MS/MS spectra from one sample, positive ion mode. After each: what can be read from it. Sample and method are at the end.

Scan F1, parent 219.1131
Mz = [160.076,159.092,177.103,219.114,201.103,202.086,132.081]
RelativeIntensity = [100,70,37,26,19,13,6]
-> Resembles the [M+H]+ spectrum of C5:0 Serotonin (CCCCC(=O)NCCc1c[nH]c2ccc(O)cc12, m/z 261.1598); the precursor differs by -C3H6. Ion C12H15N2O2+, neutral C12H14N2O2. Retention 224 s.

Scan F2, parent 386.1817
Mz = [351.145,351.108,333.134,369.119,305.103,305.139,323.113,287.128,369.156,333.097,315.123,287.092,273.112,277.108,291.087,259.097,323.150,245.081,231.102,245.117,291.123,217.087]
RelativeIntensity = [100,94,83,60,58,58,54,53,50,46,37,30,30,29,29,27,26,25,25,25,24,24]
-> Likely formula C18H24O8 ([M+NH4]+, ion C18H28NO8+). Confidence 0.98. Retention 223 s.

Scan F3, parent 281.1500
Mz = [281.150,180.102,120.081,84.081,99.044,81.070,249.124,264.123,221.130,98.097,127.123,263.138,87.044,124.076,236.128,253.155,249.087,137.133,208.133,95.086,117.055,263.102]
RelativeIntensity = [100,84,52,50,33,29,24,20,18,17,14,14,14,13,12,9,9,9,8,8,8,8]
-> Likely formula C14H20N2O4 ([M+H]+, ion C14H21N2O4+). Confidence 0.87. Retention 224 s.

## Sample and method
Source given for the study: Ocean Environmental Samples
Acquired on: Q Exactive
Method: Q Exactive
Setting: ocean, CCE P2107 cruise
Project: 220420 CCEP2107JA EnvMetabOrbi
